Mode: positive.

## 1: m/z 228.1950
- WEAK: 121.1003 [C9H13+]
- MEDIUM: 67.0536 [C5H7+]; 69.0693 [C5H9+]; 81.0691 [C6H9+]; 93.0692 [C7H9+]; 97.0639 [C6H9O+]; 107.0847 [C8H11+]; 111.0796 [C7H11O+]; 111.1160 [C8H15+]; 119.0847 [C9H11+]; 123.1159 [C9H15+]; 129.0900 [C7H13O2+]; 133.1003 [C10H13+]; 135.1160 [C10H15+]; 137.0952; 147.1159 [C11H15+]; 149.1314 [C11H17+]; 151.1108 [C10H15O+]; 151.1472 [C11H19+]; 211.1682 [C13H23O2+]
- STRONG: 83.0848 [C6H11+]; 95.0847 [C7H11+]; 97.1003 [C7H13+]; 109.1003 [C8H13+]; 175.1471 [C13H19+]; 193.1576 [C13H21O+]; 210.1840 [C13H24NO+]; 228.1946 [C13H26NO2+ precursor]
ID: Composition C13H26NO2+; not identified further. Likely class: Fatty Acyls. (p = 1.00). Observed at 10.8 min.

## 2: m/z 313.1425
- MEDIUM: 57.0700 [C4H9+]; 67.0538 [C5H7+]; 69.0694 [C5H9+]; 71.0850 [C5H11+]; 81.0692 [C6H9+]; 95.0125 [C5H3O2+]; 97.1003 [C7H13+]; 123.1160 [C9H15+]; 133.1000 [C10H13+]; 137.1324; 159.1164 [C12H15+]; 175.0752; 218.1284 [C14H18O2+•]; 229.0839 [C14H13O3+]; 239.2358; 253.1584; 259.2062; 285.1481
- STRONG: 83.0848 [C6H11+]; 85.1005 [C6H13+]; 91.0535 [C7H7+]; 95.0848 [C7H11+]; 109.1003 [C8H13+]; 111.0796 [C7H11O+]; 149.0224 [C8H5O3+]; 257.2452; 277.2150; 313.1448 [C19H21O4+ precursor]
ID: Composition C19H21O4+; not identified further. (p = 1.00). Observed at 9.7 min.
Structure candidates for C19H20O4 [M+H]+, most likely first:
- Benzyl butyl phthalate, CCCCOC(=O)c1ccccc1C(=O)OCc1ccccc1 0.17
- bis(4-methoxyphenyl)methyl 2-methylprop-2-enoate, C=C(C)C(=O)OC(c1ccc(OC)cc1)c1ccc(OC)cc1 0.05
- not listed 0.78

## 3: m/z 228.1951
- WEAK: 107.0848 [C8H11+]
- MEDIUM: 67.0529 [C5H7+]; 69.0685 [C5H9+]; 81.0692 [C6H9+]; 93.0691 [C7H9+]; 97.0639 [C6H9O+]; 111.0797 [C7H11O+]; 111.1159 [C8H15+]; 119.0849 [C9H11+]; 123.1159 [C9H15+]; 129.0905 [C7H13O2+]; 133.1004 [C10H13+]; 135.1161 [C10H15+]; 137.0953; 141.0903 [C8H13O2+]; 147.1157 [C11H15+]; 149.1315 [C11H17+]; 151.1108 [C10H15O+]; 151.1470 [C11H19+]; 211.1681 [C13H23O2+]
- STRONG: 83.0849 [C6H11+]; 95.0848 [C7H11+]; 97.1004 [C7H13+]; 109.1004 [C8H13+]; 175.1472 [C13H19+]; 193.1576 [C13H21O+]; 210.1839 [C13H24NO+]; 228.1936 [C13H26NO2+ precursor]
ID: Composition C13H26NO2+; not identified further. (p = 1.00). Observed at 10.8 min.

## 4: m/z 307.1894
- WEAK: 219.1375
- MEDIUM: 85.1005 [C6H13+]; 185.1354; 275.1994
- STRONG: 149.0224 [C8H5O3+]
ID: C18H27O4+; most likely C18H26O4 as [M+H]+. No structure assigned. Likely class: Benzene and substituted derivatives. (p = 0.94). Observed at 9.7 min.

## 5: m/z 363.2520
- WEAK: 71.0850; 85.1006; 107.0693; 109.1005; 123.1163; 345.3108; 348.0518
- MEDIUM: 89.0591; 133.0854
- STRONG: 57.0694 [C4H9+]; 149.0225 [C8H5O3+]
ID: C22H35O4+; most likely C22H34O4 as [M+H]+. No structure assigned. Likely class: Benzene and substituted derivatives. (p = 0.94). Observed at 10.9 min.
Structure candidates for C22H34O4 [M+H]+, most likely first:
- Diisoheptyl phthalate, CC(C)CCCCOC(=O)c1ccccc1C(=O)OCCCCC(C)C 0.20
- Diheptyl phthalate, CCCCCCCOC(=O)c1ccccc1C(=O)OCCCCCCC 0.20
- bis(2,4-dimethylpentan-3-yl) benzene-1,2-dicarboxylate, CC(C)C(OC(=O)c1ccccc1C(=O)OC(C(C)C)C(C)C)C(C)C 0.05
- not listed 0.55

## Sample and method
Source given for the study: environmental samples
Mass spectrometer: LTQ Orbitrap Elite
Material: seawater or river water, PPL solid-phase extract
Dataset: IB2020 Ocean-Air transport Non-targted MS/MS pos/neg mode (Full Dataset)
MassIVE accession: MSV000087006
